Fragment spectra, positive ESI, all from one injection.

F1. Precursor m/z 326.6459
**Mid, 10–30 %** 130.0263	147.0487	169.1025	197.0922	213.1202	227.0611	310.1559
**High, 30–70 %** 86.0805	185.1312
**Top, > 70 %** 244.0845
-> Unknown. Observed at 2.5 min.

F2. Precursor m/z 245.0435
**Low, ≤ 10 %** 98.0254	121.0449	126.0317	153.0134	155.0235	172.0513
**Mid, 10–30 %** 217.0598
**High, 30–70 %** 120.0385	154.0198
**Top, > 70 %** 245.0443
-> Unknown. Observed at 2.5 min.

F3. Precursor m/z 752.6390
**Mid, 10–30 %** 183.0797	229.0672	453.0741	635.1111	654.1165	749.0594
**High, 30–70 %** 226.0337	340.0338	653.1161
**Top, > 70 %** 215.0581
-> Unassigned. Observed at 2.7 min.

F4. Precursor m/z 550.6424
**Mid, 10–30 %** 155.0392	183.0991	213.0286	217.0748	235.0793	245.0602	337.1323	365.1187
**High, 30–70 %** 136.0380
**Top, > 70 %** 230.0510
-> Unknown. Observed at 2.7 min.

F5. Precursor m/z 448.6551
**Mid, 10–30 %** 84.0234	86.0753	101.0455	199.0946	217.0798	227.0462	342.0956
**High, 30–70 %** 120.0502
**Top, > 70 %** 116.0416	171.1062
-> Not annotated. Observed at 2.7 min.

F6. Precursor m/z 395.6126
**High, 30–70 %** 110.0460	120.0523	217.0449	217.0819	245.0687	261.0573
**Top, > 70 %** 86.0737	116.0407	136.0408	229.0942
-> No confident match or formula. Observed at 2.8 min.

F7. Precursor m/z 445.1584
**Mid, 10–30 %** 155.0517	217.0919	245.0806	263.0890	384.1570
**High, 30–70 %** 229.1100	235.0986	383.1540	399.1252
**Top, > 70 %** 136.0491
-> Unassigned. Observed at 2.8 min.

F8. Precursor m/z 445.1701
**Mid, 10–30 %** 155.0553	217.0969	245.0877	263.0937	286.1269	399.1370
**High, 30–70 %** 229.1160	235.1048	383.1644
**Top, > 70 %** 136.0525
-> Not annotated. Observed at 2.8 min.

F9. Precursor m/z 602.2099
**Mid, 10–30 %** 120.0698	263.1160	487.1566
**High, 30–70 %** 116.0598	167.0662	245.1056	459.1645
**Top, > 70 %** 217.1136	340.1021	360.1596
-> Unassigned. Observed at 2.8 min.

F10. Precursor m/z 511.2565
**Low, ≤ 10 %** 228.1220	284.1105	380.1633 [C26H22NO2+ loss of CH13N3O4]
**Mid, 10–30 %** 130.0650 [C9H8N+]	229.1550 [C11H21N2O3+]	256.1165
**High, 30–70 %** 227.1182 [C14H15N2O+]	283.1086 [C16H15N2O3+]
**Top, > 70 %** 255.1133 [C15H15N2O2+]
-> C27H35N4O6+; most likely C27H34N4O6 as [M+H]+. No structure assigned. Observed at 3.0 min.

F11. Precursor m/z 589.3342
**Low, ≤ 10 %** 134.0229 [C7H4NO2+]	237.1401
**Mid, 10–30 %** 151.0496 [C7H7N2O2+]	163.0499 [C8H7N2O2+]	219.1131 [C12H15N2O2+]	229.1548 [C11H21N2O3+]	264.1342 [C13H18N3O3+]	327.2106
**High, 30–70 %** 236.1388 [C12H18N3O2+]
**Top, > 70 %** 326.2070 [C16H28N3O4+]
-> C29H45N6O7+; most likely C29H44N6O7 as [M+H]+. No structure assigned. Observed at 3.0 min.

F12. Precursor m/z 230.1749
**Low, ≤ 10 %** 87.1000	133.1046	181.1010	184.1715
**Mid, 10–30 %** 99.0800 [C6H11O+ loss of C6H13NO2]
**Top, > 70 %** 86.0960 [C5H12N+ loss of C7H12O3]	132.1019 [C6H14NO2+ loss of C6H10O]
-> C12H24NO3+; most likely C12H23NO3 as [M+H]+. No structure assigned. Likely class: Carboxylic acids and derivatives. Observed at 3.2 min.

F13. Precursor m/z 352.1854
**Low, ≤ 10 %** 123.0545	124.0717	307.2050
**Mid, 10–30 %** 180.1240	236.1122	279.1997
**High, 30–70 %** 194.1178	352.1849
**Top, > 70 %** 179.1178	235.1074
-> Unknown. Observed at 3.2 min.

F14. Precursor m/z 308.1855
**Low, ≤ 10 %** 119.0489 [C8H7O+ loss of C9H19NO3]	123.0425 [C7H7O2+ loss of C10H19NO2]	127.1117 [C8H15O+ (piece *C(=O)CCCCCCC)]	137.0755	147.0422 [C9H7O2+ loss of C8H19NO2]	166.0610	183.0803
**High, 30–70 %** 165.0532 [C9H9O3+ (piece *C(Cc1ccc(O)cc1)C(=O)O)]
**Top, > 70 %** 136.0744 [C8H10NO+ tyrosine immonium]	182.0810 [C9H12NO3+ (piece *NC(Cc1ccc(O)cc1)C(=O)O)]
-> Tyr-C8:0, C17H25NO4, [M+H]+, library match (level 2). SMILES CCCCCCCC(=O)NC(Cc1ccc(O)cc1)C(=O)O. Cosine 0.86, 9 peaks. Observed at 3.2 min.

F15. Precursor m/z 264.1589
**Low, ≤ 10 %** 121.0852	167.0890
**Mid, 10–30 %** 99.0797 [C6H11O+ (piece *C(=O)CCCCC)]
**Top, > 70 %** 120.0802 [C8H10N+ phenylalanine immonium]	166.0860 [C9H12NO2+ (piece *NC(Cc1ccccc1)C(=O)O)]
-> Neutral formula C15H21NO3 ([M+H]+); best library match Phe-C6:0, SMILES CCCCCC(=O)NC(Cc1ccccc1)C(=O)O. Observed at 3.2 min.

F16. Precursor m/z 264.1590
**Low, ≤ 10 %** 121.0825	149.0587 [C9H9O2+ (piece *C(Cc1ccccc1)C(=O)O)]	167.0895
**Mid, 10–30 %** 99.0802 [C6H11O+ (piece *C(=O)CCCCC)]
**Top, > 70 %** 120.0801 [C8H10N+ phenylalanine immonium]	166.0863 [C9H12NO2+ (piece *NC(Cc1ccccc1)C(=O)O)]
-> [M+H]+, C15H21NO3, c1ccccc1CC(NC(=O)CCCCC)C(=O)O, Phe-C6:0 [level 2]. Observed at 3.3 min.

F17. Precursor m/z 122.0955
**Low, ≤ 10 %** 95.0463	106.0725
**Mid, 10–30 %** 122.0965 [C8H12N+ precursor]
**Top, > 70 %** 105.0693 [C8H9+ loss of NH3]
-> Ion formula C8H12N+; adduct and structure open. Likely class: Benzene and substituted derivatives. Observed at 3.7 min.

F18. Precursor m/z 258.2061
**Low, ≤ 10 %** 133.1066	212.2015 [C13H26NO+ loss of CH2O2]
**Mid, 10–30 %** 127.1101 [C8H15O+ loss of C6H13NO2]
**Top, > 70 %** 86.0964 [C5H12N+ loss of C9H16O3]	132.1014 [C6H14NO2+ loss of C8H14O]
-> C14H28NO3+; most likely C14H27NO3 as [M+H]+. No structure assigned. Observed at 3.7 min.
Possible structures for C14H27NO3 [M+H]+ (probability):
- Leu-C8:0, CCCCCCCC(=O)NC(CC(C)C)C(=O)O 14%
- 3-methyl-2-(octanoylamino)pentanoic acid, CCCCCCCC(=O)NC(C(=O)O)C(C)CC (in silico) 6%
- something else 80%

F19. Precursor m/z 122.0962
**Low, ≤ 10 %** 79.0538 [C6H7+ loss of C2H5N]
**Mid, 10–30 %** 122.0963 [C8H12N+ precursor]
**Top, > 70 %** 105.0695 [C8H9+ loss of NH3]
-> Ion formula C8H12N+; adduct and structure open. Observed at 3.8 min.

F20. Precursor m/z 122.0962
**Low, ≤ 10 %** 86.9992
**Mid, 10–30 %** 122.0956 [C8H12N+ precursor]
**Top, > 70 %** 105.0692 [C8H9+ loss of NH3]
-> Ion formula C8H12N+; adduct and structure open. Observed at 4.2 min.

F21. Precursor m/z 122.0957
**Low, ≤ 10 %** 79.0555	106.0723
**Mid, 10–30 %** 99.9499
**High, 30–70 %** 122.0933
**Top, > 70 %** 105.0684 [C8H9+ loss of NH3]
-> Ion formula C8H12N+; adduct and structure open. Observed at 4.3 min.

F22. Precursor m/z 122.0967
**Low, ≤ 10 %** 79.0522	106.0733
**Mid, 10–30 %** 103.0537	122.0988
**Top, > 70 %** 105.0695 [C8H9+ loss of NH3]
-> Ion formula C8H12N+; adduct and structure open. Observed at 4.3 min.

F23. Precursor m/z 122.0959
**Low, ≤ 10 %** 79.0525
**Mid, 10–30 %** 122.0964 [C8H12N+ precursor]
**Top, > 70 %** 105.0693 [C8H9+ loss of NH3]
-> Ion formula C8H12N+; adduct and structure open. Observed at 4.4 min.

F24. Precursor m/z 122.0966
**Low, ≤ 10 %** 106.0673
**Mid, 10–30 %** 103.0522	122.0976
**Top, > 70 %** 105.0693 [C8H9+ loss of NH3]
-> Ion formula C8H12N+; adduct and structure open. Observed at 4.4 min.

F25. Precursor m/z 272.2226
**Low, ≤ 10 %** 85.1039	97.1008 [C7H13+ loss of C8H17NO3]	107.0510	165.1564	183.1863	203.0144
**Mid, 10–30 %** 83.0868	91.0597	272.2198 [C15H30NO3+ precursor]
**Top, > 70 %** 90.0558 [C3H8NO2+ loss of C12H22O]
-> C15H30NO3+; most likely C15H29NO3 as [M+H]+. No structure assigned. Observed at 4.5 min.
Possible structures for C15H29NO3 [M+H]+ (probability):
- 2-(dodecanoylamino)propanoic acid, CCCCCCCCCCCC(=O)NC(C)C(=O)O 5%
- N-Dodecanoyl-N-methylglycine, CCCCCCCCCCCC(=O)N(C)CC(=O)O 5%
- something else 90%

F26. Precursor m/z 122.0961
**Low, ≤ 10 %** 80.0016	108.0555
**Mid, 10–30 %** 83.0584	106.0760
**Top, > 70 %** 105.0698 [C8H9+ loss of NH3]
-> Ion formula C8H12N+; adduct and structure open. Observed at 4.6 min.

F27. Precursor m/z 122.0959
**Low, ≤ 10 %** 104.9933	113.9681
**Mid, 10–30 %** 122.0982
**Top, > 70 %** 105.0697 [C8H9+ loss of NH3]
-> Ion formula C8H12N+; adduct and structure open. Observed at 4.7 min.

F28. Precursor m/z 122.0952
**Low, ≤ 10 %** 79.0534 [C6H7+ loss of C2H5N]	100.9452	103.0582	105.0367
**Mid, 10–30 %** 113.9711
**Top, > 70 %** 105.0691 [C8H9+ loss of NH3]
-> Ion formula C8H12N+; adduct and structure open. Observed at 4.7 min.

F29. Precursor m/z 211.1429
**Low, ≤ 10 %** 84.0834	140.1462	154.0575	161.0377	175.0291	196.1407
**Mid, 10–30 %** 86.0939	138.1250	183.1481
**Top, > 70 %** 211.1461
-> No confident match or formula. Observed at 4.7 min.

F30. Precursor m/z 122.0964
**Low, ≤ 10 %** 79.0627	95.0473	99.9463
**Mid, 10–30 %** 107.0188	122.0996
**Top, > 70 %** 105.0698 [C8H9+ loss of NH3]
-> Ion formula C8H12N+; adduct and structure open. Observed at 4.7 min.

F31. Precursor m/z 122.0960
**Low, ≤ 10 %** 79.0548 [C6H7+ loss of C2H5N]
**Mid, 10–30 %** 106.0710
**Top, > 70 %** 105.0687 [C8H9+ loss of NH3]
-> Ion formula C8H12N+; adduct and structure open. Observed at 5.4 min.

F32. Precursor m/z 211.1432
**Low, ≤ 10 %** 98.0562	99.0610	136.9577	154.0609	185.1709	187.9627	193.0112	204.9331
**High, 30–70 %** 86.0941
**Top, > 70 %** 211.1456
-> Not annotated. Observed at 5.4 min.

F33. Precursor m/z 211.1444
**Low, ≤ 10 %** 81.0645	138.0956	153.0658 [C7H9N2O2+ loss of C4H10]	162.0060	193.0720
**Mid, 10–30 %** 154.0733 [C7H10N2O2+•]	170.0136	183.1482 [C10H19N2O+ loss of CO]
**High, 30–70 %** 86.0973 [C5H12N+ loss of C6H7NO2]
**Top, > 70 %** 211.1443 [C11H19N2O2+ precursor]
-> C11H19N2O2+; most likely C11H18N2O2 as [M+H]+. No structure assigned. Observed at 5.5 min.
Possible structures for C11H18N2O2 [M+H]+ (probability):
- Cyclo(proline-leucine), CC(C)CC1NC(=O)C2CCCN2C1=O 34%
- something else 66%

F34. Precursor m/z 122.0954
**Low, ≤ 10 %** 79.0160
**Mid, 10–30 %** 106.0730
**Top, > 70 %** 105.0685 [C8H9+ loss of NH3]
-> Ion formula C8H12N+; adduct and structure open. Observed at 5.6 min.

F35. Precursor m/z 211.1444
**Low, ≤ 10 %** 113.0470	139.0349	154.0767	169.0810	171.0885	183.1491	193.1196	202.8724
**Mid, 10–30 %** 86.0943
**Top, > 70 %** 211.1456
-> No confident match or formula. Observed at 7.1 min.

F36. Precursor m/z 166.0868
**Low, ≤ 10 %** 103.0522	121.0815	131.0500	149.0541
**Mid, 10–30 %** 124.0754 [C7H10NO+ loss of C2H2O]	147.0403	148.0817	148.9634
**High, 30–70 %** 166.0873 [C9H12NO2+ precursor]
**Top, > 70 %** 120.0811 [C8H10N+ loss of CH2O2]
-> Ion formula C9H12NO2+; adduct and structure open. Observed at 7.6 min.
Possible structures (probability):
- Cinnamic acid, O=C(O)C=Cc1ccccc1 as [M+NH4]+ 22%
- Phenylalanine, NC(Cc1ccccc1)C(=O)O as [M+H]+ 11%
- something else 67%

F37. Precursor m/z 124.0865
**Low, ≤ 10 %** 83.0598 [C4H7N2+ loss of C2H3N]	84.0557 [C3H6N3+ loss of C3H4]	106.0732	111.0778	115.9633	116.9783
**Top, > 70 %** 124.0867 [C6H10N3+ precursor]
-> Ion formula C6H10N3+; adduct and structure open. Observed at 8.0 min.

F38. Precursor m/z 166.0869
**Low, ≤ 10 %** 107.0397	149.0792
**Mid, 10–30 %** 83.0629	103.0541 [C8H7+ loss of CH5NO2]	119.8658	149.0567
**High, 30–70 %** 124.0862	125.0824	166.0907
**Top, > 70 %** 120.0811 [C8H10N+ loss of CH2O2]
-> C9H12NO2+; most likely C9H11NO2 as [M+H]+. No structure assigned. Observed at 9.2 min.
Possible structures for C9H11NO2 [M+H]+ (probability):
- Phenylalanine, NC(Cc1ccccc1)C(=O)O 16%
- something else 84%

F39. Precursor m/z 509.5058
**Mid, 10–30 %** 226.2149 [C14H28NO+]	253.2624 [C16H33N2+]	281.2981	327.3344 [C20H43N2O+ loss of C12H22O]
**High, 30–70 %** 271.2746 [C16H35N2O+]	299.3048 [C18H39N2O+]	310.3098 [C20H40NO+ loss of C12H25NO]	509.5027 [C32H65N2O2+ precursor]
**Top, > 70 %** 254.2484 [C16H32NO+]	282.2786 [C18H36NO+]
-> C32H65N2O2+; most likely C32H64N2O2 as [M+H]+. No structure assigned. Observed at 9.3 min.
Possible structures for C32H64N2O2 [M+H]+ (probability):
- N-[2-(tetradecanoylamino)ethyl]hexadecanamide, CCCCCCCCCCCCCCCC(=O)NCCNC(=O)CCCCCCCCCCCCC 50%
- something else 50%

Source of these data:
Species named by the depositors: Homo sapiens
Acquired on: maXis
Medium: tryptic soy broth
Material: culture supernatant
Extract: SPE, 100% methanol elution
Setting: aerobic
Method: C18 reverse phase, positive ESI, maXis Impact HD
Strain: Streptococcus salivarius SK126
Dataset: HMP cultures full set
Repository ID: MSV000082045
